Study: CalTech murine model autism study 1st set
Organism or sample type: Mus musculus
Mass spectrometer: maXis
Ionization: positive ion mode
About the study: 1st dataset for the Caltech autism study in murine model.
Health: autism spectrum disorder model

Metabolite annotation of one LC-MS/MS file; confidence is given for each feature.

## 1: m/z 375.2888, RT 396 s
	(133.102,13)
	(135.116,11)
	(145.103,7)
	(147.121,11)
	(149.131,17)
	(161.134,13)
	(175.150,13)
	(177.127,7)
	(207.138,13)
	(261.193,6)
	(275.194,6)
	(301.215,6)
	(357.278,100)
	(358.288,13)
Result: Assigned ions: 357.278 C24H37O2+, 207.138 C13H19O2+, 177.127 C12H17O+, 135.116 C10H15+. Composition C24H39O3+; not identified further. Confidence 1.00.

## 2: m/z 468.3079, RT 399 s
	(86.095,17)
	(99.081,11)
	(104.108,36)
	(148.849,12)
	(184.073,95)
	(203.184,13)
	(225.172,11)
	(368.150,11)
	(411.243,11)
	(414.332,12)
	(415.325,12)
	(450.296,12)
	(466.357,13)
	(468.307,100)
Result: lysophosphatidylcholine; LPC 14:0; C22H46NO7P; [M+H]+.

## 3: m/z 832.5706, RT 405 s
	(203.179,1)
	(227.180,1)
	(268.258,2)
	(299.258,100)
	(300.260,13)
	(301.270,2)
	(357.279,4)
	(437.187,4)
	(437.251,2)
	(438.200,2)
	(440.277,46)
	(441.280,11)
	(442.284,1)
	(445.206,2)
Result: Not annotated.

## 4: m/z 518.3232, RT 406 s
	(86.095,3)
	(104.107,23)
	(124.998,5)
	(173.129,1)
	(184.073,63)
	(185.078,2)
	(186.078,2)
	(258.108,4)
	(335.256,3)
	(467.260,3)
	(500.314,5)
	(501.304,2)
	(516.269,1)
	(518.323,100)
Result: Assigned ions: 500.314 C26H47NO6P+, 258.108 C8H21NO6P+, 184.073 C5H15NO4P+, 104.107 C5H14NO+. Lipid: LPC 18:3 (C26H48NO7P, [M+H]+).

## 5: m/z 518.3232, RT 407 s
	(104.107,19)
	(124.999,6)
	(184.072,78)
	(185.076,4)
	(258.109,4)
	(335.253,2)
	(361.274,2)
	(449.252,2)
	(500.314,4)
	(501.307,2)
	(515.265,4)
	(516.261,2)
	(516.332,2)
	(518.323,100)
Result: Fragments: 184.072 C5H15NO4P+, 124.999 C2H6O4P+, 104.107 C5H14NO+. lysophosphatidylcholine; LPC 18:3; C26H48NO7P; [M+H]+.

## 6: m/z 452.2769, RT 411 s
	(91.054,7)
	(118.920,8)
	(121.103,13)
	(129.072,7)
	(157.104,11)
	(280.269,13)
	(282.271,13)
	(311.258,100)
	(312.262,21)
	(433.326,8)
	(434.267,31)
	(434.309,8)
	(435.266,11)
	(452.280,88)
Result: Peaks explained: 434.267 C21H41NO6P+, 311.258 C19H35O3+, 91.054 C7H7+. lysophosphatidylethanolamine; LPE 16:1; C21H42NO7P; [M+H]+.

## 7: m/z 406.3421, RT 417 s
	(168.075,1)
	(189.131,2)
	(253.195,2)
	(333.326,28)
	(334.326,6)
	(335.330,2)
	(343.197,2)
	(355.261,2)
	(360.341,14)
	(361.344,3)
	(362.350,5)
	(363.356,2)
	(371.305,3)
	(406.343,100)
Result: Not annotated.

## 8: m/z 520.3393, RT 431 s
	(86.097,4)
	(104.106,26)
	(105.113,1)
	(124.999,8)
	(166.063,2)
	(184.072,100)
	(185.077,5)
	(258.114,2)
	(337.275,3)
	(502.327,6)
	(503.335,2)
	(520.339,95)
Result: Assigned ions: 184.072 C5H15NO4P+, 104.106 C5H14NO+. Lipid: LPC 18:2 (C26H50NO7P, [M+H]+). The chain is known only by its carbons and double bonds.

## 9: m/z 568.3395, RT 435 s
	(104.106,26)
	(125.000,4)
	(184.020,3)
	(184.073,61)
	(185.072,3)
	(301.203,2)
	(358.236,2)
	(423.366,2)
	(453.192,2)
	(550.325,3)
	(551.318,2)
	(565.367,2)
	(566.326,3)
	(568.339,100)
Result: Fragments: 184.073 C5H15NO4P+, 125.000 C2H6O4P+, 104.106 C5H14NO+. LPC 22:6, C30H50NO7P, [M+H]+; lysophosphatidylcholine by its class-specific fragments.

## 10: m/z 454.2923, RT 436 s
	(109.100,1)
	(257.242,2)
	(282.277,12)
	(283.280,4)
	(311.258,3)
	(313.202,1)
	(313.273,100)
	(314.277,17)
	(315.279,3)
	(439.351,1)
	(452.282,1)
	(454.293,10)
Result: Main product ions: 313.273 C19H37O3+, 282.277 C18H36NO+. Lipid: LPE 16:0 (C21H44NO7P, [M+H]+).

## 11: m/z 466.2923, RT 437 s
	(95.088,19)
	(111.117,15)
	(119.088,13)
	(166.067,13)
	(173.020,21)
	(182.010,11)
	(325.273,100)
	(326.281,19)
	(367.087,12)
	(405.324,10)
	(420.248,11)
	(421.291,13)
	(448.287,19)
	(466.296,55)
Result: Assigned ions: 420.248 C20H39NO6P+, 325.273 C20H37O3+, 173.020 C3H10O6P+, 111.117 C8H15+. Fragments are those of a lysophosphatidylethanolamine. Mass fits LPE 17:1, C22H44NO7P, as [M+H]+.

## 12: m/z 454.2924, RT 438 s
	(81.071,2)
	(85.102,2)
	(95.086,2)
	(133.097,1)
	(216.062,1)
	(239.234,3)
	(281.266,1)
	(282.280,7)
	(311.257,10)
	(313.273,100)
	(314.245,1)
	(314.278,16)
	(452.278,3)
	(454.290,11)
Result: Fragments: 313.273 C19H37O3+, 311.257 C19H35O3+. [M+H]+ of LPE 16:0, C21H44NO7P (rule-based lipid annotation).

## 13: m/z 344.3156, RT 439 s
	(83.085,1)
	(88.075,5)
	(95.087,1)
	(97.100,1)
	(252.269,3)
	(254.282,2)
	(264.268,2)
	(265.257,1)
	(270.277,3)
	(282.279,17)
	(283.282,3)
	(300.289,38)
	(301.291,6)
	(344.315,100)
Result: Peaks explained: 300.289 C18H38NO2+, 282.279 C18H36NO+, 264.268 C18H34N+, 252.269 C17H34N+, 88.075 C4H10NO+. C20H42NO3+; most likely C20H41NO3 as [M+H]+. No structure assigned. Confidence 0.74.

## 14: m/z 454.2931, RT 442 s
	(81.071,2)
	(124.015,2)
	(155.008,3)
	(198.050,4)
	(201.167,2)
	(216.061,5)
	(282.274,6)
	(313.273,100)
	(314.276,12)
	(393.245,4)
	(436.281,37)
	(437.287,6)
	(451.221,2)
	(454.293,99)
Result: Peaks explained: 436.281 C21H43NO6P+, 313.273 C19H37O3+. LPE 16:0, C21H44NO7P, [M+H]+; lysophosphatidylethanolamine by its class-specific fragments.

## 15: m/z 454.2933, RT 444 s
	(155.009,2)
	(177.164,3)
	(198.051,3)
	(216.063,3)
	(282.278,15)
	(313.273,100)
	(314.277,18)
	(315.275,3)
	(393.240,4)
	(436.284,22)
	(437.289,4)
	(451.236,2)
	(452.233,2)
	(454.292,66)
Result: Peaks explained: 436.284 C21H43NO6P+, 313.273 C19H37O3+, 282.278 C18H36NO+. Level 3: LPE 16:0 | C21H44NO7P | [M+H]+.

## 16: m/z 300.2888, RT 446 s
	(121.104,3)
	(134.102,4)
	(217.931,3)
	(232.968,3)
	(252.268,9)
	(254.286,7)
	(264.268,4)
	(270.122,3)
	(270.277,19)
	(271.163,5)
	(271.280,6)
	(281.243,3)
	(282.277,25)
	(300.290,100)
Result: Peaks explained: 282.277 C18H36NO+, 270.277 C17H36NO+, 264.268 C18H34N+, 252.268 C17H34N+. C18H38NO2+; most likely C18H37NO2 as [M+H]+. No structure assigned. Confidence 0.91.

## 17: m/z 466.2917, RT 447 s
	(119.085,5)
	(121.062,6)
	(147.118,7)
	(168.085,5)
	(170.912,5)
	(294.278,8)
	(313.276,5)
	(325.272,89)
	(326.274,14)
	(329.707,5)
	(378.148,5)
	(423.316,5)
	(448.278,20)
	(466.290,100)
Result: Fragments: 325.272 C20H37O3+, 294.278 C19H36NO+, 119.085 C9H11+. [M+H]+ of LPE 17:1, C22H44NO7P (rule-based lipid annotation).

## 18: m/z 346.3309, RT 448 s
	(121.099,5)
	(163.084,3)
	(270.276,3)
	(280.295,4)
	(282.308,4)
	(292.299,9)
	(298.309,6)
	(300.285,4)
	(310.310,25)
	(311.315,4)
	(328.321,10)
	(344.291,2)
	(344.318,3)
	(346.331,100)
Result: Peaks explained: 328.321 C20H42NO2+, 310.310 C20H40NO+, 298.309 C19H40NO+, 292.299 C20H38N+. Composition C20H44NO3+; not identified further. Confidence 0.97.

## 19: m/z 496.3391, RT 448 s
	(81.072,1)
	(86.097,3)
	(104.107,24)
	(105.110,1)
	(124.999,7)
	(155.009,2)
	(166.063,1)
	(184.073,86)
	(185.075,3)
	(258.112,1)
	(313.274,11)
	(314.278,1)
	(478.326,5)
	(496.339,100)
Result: Main product ions: 313.274 C19H37O3+, 184.073 C5H15NO4P+, 104.107 C5H14NO+. Level 3: LPC 16:0 | C24H50NO7P | [M+H]+.

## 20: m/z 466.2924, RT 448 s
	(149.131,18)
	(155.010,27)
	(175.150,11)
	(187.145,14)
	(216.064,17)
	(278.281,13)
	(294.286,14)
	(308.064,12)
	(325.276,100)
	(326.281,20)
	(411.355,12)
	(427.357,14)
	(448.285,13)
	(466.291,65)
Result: [M+H]+ of LPE 17:1, C22H44NO7P (rule-based lipid annotation).

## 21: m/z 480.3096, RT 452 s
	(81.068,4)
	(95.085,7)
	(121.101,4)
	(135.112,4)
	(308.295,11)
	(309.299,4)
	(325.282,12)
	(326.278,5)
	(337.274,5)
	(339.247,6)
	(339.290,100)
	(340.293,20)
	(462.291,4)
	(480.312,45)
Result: Main product ions: 339.290 C21H39O3+, 337.274 C21H37O3+, 308.295 C20H38NO+, 95.085 C7H11+. Lipid: LPE 18:1 (C23H46NO7P, [M+H]+).

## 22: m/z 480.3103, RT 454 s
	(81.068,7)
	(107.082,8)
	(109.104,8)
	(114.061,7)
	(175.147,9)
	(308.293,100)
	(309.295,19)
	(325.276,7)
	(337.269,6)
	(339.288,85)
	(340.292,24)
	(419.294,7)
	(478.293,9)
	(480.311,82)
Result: Main product ions: 339.288 C21H39O3+, 308.293 C20H38NO+. Fragments are those of a lysophosphatidylethanolamine. Mass fits LPE 18:1, C23H46NO7P, as [M+H]+.

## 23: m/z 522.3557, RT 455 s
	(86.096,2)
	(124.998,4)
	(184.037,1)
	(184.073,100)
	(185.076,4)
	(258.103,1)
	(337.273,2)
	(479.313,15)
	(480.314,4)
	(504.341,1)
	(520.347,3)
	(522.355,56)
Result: Fragment formulas: 479.313 C24H48O7P+, 184.073 C5H15NO4P+. Composition C26H53NO7P+; not identified further. Confidence 1.00.

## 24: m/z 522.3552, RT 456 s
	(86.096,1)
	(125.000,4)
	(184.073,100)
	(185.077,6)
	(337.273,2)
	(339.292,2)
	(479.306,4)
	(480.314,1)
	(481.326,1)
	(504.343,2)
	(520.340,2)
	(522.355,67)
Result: Fragment formulas: 184.073 C5H15NO4P+, 125.000 C2H6O4P+. Composition C26H53NO7P+; not identified further. Confidence 1.00.

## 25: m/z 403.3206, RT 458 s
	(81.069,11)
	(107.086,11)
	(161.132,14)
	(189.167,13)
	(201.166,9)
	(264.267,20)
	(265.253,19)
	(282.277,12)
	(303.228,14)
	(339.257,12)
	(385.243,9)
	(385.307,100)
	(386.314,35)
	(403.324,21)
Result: Assigned ions: 385.307 C26H41O2+, 265.253 C18H33O+. Composition C26H43O3+; not identified further. Confidence 0.98.

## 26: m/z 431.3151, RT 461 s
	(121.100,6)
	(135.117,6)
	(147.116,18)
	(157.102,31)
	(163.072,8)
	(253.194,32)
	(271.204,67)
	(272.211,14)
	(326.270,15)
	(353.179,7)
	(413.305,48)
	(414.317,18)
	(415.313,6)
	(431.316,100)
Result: Assigned ions: 413.305 C27H41O3+, 271.204 C19H27O+, 253.194 C19H25+. Composition C27H43O4+; not identified further. Confidence 0.99.

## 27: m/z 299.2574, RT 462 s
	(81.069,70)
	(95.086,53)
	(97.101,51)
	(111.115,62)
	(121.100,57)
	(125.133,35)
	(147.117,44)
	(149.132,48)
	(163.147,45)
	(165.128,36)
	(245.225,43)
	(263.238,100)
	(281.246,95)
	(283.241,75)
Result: Peaks explained: 281.246 C18H33O2+, 263.238 C18H31O+. Composition C18H35O3+; not identified further. Confidence 0.99.

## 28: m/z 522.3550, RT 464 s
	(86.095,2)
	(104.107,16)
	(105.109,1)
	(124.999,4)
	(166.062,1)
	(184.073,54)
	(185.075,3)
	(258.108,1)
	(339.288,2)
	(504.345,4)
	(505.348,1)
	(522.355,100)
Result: Peaks explained: 504.345 C26H51NO6P+, 184.073 C5H15NO4P+, 124.999 C2H6O4P+, 104.107 C5H14NO+. [M+H]+ of LPC 18:1, C26H52NO7P (rule-based lipid annotation). Double-bond position and branching are not determined.

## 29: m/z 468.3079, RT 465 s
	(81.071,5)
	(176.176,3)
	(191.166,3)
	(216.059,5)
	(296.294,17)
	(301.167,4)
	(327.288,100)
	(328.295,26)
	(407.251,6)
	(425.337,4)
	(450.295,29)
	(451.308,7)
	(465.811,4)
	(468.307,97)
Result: Fragment formulas: 450.295 C22H45NO6P+, 327.288 C20H39O3+. Fragments are those of a lysophosphatidylethanolamine. Mass fits LPE 17:0, C22H46NO7P, as [M+H]+.

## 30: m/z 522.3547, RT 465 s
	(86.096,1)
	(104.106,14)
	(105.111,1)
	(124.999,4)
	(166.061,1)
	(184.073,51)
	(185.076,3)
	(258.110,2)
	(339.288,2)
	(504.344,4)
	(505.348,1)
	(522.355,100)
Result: Peaks explained: 184.073 C5H15NO4P+, 104.106 C5H14NO+. lysophosphatidylcholine; LPC 18:1; C26H52NO7P; [M+H]+. Double-bond position and branching are not determined.

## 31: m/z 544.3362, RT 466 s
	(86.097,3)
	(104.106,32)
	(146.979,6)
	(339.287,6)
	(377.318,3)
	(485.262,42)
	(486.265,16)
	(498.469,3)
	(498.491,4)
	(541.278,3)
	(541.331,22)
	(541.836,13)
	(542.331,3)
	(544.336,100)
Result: C26H52NNaO7P+; most likely C26H52NO7P as [M+Na]+. No structure assigned. Class: Glycerophospholipids. Confidence 0.94.

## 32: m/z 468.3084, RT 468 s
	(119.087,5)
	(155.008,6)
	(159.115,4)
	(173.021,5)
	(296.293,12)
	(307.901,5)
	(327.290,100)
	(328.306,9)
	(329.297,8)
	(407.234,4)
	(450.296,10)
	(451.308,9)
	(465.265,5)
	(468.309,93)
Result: Fragments: 327.290 C20H39O3+, 296.293 C19H38NO+. [M+H]+ of LPE 17:0, C22H46NO7P (rule-based lipid annotation).

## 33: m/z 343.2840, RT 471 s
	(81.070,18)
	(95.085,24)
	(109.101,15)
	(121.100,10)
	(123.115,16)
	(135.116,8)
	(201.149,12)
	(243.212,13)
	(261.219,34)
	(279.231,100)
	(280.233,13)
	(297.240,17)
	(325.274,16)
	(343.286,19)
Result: Fragment formulas: 279.231 C18H31O2+, 261.219 C18H29O+. Composition C20H39O4+; not identified further. Confidence 1.00.
